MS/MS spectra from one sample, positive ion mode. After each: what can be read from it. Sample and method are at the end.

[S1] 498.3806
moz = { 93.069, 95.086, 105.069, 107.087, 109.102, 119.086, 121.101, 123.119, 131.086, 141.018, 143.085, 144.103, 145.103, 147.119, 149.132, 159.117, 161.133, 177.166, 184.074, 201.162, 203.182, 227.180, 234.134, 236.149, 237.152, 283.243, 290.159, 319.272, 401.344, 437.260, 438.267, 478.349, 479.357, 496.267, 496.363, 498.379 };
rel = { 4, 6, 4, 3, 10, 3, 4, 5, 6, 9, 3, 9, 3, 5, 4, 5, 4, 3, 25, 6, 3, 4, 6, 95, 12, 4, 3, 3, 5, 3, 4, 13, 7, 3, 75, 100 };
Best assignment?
Lipid: LDGTS 18:2 (C28H51NO6, [M+H]+). Retention time: 6.3 min.

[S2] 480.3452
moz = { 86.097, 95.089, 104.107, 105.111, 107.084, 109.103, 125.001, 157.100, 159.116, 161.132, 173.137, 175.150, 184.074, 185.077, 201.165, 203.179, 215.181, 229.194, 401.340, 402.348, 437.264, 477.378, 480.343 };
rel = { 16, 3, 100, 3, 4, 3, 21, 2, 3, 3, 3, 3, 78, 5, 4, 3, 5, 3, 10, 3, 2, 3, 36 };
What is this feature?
Ion C24H51NO6P+, likely [M+H]+ of C24H50NO6P; structure open. Likely class: Glycerophospholipids. (p = 0.91). Retention time: 6.4 min.

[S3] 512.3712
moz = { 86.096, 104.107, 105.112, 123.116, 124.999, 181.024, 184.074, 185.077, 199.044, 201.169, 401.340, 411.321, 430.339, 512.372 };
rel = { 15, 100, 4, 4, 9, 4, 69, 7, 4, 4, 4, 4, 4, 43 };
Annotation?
Ion C25H55NO7P+, likely [M+H]+ of C25H54NO7P; structure open. Likely class: Glycerophospholipids. (p = 0.98). Retention time: 6.4 min.
Candidates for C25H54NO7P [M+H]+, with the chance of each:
  1-O-(2-methoxyhexadecyl)-glycerol-3-phosphocholine, CCCCCCCCCCCCCCC(COCC(O)COP(=O)([O-])OCC[N+](C)(C)C)OC (47%)
  none of these (53%)

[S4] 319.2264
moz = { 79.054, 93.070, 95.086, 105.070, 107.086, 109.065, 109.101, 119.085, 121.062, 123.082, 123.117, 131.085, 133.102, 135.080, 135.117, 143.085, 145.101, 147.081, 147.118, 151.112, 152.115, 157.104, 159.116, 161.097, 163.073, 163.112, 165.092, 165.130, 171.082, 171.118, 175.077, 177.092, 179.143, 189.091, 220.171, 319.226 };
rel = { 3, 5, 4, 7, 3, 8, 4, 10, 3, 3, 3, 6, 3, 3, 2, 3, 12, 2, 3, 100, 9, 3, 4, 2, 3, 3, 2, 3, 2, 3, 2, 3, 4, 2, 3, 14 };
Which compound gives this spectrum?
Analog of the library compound (CC(C)C1=CC2=CCC3C(C)(C(=O)O)CCCC3(C)C2CC1=O); mass difference +2.0157, +H2. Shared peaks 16, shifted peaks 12. Formula C20H30O3, [M+H]+. The scaffold is a hypothesis. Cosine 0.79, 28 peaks. Retention time: 6.7 min.

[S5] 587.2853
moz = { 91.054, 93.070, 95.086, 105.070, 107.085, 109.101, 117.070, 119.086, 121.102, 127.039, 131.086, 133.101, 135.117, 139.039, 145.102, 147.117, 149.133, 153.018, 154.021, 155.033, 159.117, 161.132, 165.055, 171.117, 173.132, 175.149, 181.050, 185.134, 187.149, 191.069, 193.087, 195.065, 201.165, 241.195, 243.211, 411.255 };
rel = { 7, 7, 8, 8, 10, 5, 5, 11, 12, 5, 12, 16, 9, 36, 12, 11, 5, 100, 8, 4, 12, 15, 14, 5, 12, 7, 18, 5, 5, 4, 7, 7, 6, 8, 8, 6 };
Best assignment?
Composition C32H43O10+; not identified further. (p = 0.92). Retention time: 6.8 min.

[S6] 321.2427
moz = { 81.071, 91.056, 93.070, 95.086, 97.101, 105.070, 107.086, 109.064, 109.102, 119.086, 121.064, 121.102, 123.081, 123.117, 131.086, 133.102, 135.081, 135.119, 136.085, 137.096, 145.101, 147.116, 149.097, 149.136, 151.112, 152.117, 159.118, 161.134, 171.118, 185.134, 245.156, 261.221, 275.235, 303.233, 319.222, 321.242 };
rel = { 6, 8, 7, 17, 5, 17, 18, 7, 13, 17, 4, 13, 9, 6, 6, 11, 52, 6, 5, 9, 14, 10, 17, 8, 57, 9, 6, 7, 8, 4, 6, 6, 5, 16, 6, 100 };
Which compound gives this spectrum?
Composition C20H33O3+; not identified further. (p = 1.00). Retention time: 6.8 min.
Candidates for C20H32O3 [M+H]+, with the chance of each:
  12,15-Epoxy-13,14-dimethyloctadeca-12,14,16-trienoic acid, CC=Cc1oc(CCCCCCCCCCC(=O)O)c(C)c1C (44%)
  6-Oxocativic acid, CC1=CC(=O)C2C(C)(C)CCCC2(C)C1CCC(C)CC(=O)O (7%)
  none of these (49%)

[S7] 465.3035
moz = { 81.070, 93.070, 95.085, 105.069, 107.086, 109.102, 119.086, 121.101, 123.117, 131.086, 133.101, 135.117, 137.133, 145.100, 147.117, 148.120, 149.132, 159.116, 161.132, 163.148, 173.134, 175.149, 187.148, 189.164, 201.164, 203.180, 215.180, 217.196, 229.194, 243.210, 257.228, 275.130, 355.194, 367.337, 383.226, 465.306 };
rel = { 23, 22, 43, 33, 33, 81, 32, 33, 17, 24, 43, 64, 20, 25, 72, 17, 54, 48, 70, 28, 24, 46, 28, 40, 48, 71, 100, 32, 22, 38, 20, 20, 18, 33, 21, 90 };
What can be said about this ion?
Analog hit: 5beta-Cholestane-3alpha,7alpha,26-triol | CC(CO)CCCC(C)C1CCC2C3C(O)CC4CC(O)CCC4(C)C3CCC12C | [M+H-2H2O]+ | delta +79.9568 | +O3S. (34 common, 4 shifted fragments) Ion formula C27H45O4S+. Likely change: sulfate added. Retention time: 6.9 min.

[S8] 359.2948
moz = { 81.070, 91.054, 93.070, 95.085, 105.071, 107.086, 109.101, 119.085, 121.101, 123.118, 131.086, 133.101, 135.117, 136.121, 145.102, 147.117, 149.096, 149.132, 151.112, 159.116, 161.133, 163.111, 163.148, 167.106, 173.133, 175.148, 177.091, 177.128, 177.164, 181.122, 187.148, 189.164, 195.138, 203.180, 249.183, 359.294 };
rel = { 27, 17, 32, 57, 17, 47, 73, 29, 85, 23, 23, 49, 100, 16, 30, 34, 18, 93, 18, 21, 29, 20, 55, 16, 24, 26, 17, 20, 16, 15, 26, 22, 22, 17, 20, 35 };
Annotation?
Composition C24H39O2+; not identified further. Likely class: Steroids and steroid derivatives. (p = 1.00). Retention time: 7.1 min.

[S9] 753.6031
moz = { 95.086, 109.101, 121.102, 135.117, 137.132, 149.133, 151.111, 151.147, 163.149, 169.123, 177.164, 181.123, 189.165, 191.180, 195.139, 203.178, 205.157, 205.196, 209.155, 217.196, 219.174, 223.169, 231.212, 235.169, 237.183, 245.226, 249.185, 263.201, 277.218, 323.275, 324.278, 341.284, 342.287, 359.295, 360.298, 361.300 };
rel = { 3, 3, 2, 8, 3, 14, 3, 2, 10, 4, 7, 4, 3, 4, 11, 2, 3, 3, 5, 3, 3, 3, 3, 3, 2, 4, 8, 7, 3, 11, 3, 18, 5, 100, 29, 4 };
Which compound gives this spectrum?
Composition C48H81O6+; not identified further. Likely class: Steroids and steroid derivatives. (p = 1.00). Retention time: 7.2 min.

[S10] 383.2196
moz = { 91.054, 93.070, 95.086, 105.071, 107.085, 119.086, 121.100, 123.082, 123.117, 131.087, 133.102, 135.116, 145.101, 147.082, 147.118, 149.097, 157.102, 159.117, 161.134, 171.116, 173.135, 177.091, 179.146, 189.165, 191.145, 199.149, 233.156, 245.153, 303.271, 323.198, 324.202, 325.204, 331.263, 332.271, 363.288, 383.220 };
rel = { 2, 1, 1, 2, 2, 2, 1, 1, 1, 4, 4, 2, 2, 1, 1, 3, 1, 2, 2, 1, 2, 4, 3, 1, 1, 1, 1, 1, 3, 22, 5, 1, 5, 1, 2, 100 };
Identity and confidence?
Ion C22H32NaO4+, likely [M+Na]+ of C22H32O4; structure open. (p = 0.95). Retention time: 7.3 min.

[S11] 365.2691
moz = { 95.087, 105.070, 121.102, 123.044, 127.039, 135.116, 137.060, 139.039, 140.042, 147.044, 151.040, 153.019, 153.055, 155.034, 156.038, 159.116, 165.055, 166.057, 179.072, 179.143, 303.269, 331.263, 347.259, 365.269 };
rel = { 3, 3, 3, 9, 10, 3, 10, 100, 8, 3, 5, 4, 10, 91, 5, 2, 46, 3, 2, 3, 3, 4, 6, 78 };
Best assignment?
Composition C22H37O4+; not identified further. (p = 1.00). Retention time: 7.3 min.

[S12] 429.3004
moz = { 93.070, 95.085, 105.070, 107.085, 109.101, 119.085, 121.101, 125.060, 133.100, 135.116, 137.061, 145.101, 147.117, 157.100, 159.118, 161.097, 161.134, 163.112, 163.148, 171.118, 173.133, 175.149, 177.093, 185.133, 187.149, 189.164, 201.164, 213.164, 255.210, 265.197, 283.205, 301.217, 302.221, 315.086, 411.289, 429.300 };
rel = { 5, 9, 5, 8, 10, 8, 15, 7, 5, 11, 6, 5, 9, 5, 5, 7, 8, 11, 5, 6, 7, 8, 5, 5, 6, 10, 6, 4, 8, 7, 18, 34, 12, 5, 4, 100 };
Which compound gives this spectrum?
Composition C27H41O4+; not identified further. Likely class: Prenol lipids. (p = 0.99). Retention time: 7.4 min.
Candidates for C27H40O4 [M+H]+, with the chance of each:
  CC(=O)OC1CC2C3(C)CCCC(C)(C)C3CCC2(C)C2CC=C(C=O)C(C=O)C12C (12%)
  none of these (88%)

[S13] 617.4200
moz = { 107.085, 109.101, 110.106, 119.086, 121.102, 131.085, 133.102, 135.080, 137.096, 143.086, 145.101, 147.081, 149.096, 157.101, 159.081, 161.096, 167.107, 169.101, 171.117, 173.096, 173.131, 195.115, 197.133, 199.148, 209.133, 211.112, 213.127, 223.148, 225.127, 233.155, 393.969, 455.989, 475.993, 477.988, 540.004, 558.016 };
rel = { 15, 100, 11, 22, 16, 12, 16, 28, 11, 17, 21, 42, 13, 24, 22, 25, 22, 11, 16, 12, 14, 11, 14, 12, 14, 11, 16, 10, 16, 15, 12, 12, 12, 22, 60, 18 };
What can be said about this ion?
Ion C40H57O5+, likely [M+H]+ of C40H56O5; structure open. (p = 0.92). Retention time: 7.4 min.
Candidates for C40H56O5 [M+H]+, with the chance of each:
  Fucoxanthinol, CC(C=C=C1C(C)(C)CC(O)CC1(C)O)=CC=CC(C)=CC=CC=C(C)C=CC=C(C)C(=O)CC12OC1(C)CC(O)CC2(C)C (44%)
  Allenicmytiloxanthin, CC(C=C=C1C(C)(C)CC(O)CC1(C)O)=CC=CC(C)=CC=CC=C(C)C=CC=C(C)C(O)=CC(=O)C1(C)CC(O)CC1(C)C (5%)
  CC(C=CC=C(C)C=CC12OC1(C)CC(O)CC2(C)C)=CC=CC=C(C)C=CC=C(C=C=C1C(C)(C)CC(O)CC1(C)O)CO (5%)
  none of these (46%)

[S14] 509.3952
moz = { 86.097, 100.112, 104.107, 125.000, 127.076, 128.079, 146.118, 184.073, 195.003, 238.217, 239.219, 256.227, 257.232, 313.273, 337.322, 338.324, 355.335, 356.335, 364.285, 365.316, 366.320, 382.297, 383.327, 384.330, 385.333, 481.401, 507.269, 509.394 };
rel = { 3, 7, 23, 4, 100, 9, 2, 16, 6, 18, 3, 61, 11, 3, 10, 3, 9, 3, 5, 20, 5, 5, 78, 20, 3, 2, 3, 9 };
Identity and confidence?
Best formula C29H52N2O5 as [M+H]+; not identified further. Retention time: 7.4 min.

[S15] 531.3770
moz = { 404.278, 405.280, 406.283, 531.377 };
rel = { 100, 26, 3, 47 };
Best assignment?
No annotation. Retention time: 7.5 min.

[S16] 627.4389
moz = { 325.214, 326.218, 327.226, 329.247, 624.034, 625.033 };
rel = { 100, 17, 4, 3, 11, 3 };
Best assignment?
Composition C40H60NaO4+; not identified further. Likely class: Prenol lipids. (p = 0.98). Retention time: 7.6 min.

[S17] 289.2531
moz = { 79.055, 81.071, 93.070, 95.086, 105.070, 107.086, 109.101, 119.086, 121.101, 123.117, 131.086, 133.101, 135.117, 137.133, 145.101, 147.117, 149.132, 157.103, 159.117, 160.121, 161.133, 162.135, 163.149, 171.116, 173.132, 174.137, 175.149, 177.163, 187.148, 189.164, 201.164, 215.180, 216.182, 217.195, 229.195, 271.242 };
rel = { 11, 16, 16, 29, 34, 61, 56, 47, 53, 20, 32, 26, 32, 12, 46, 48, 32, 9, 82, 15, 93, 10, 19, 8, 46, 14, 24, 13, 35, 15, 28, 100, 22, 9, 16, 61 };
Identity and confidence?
Composition C20H33O+; not identified further. (p = 1.00). Retention time: 7.8 min.

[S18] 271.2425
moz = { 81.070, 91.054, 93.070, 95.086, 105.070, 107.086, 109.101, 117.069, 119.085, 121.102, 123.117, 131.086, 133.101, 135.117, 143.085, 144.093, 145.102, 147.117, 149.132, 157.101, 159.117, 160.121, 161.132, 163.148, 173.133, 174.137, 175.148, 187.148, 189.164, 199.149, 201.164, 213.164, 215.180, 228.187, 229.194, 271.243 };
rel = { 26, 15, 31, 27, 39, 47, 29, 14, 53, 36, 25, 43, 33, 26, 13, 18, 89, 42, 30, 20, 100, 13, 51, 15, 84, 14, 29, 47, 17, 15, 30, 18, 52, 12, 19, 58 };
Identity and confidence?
Composition C20H31+; not identified further. (p = 1.00) Co-elutes with S17, which gives this ion as a fragment: possibly formed in the source. Retention time: 7.8 min.

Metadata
Organism: Kyphosus
Acquired on: maXis
Extract: 50% MeOH/H2O
Gut section: midgut 2
Material: gut digesta
Method: polar C18, ESI positive, DDA, maXis HD
Project: Fishgut Samples from Kona June 2019
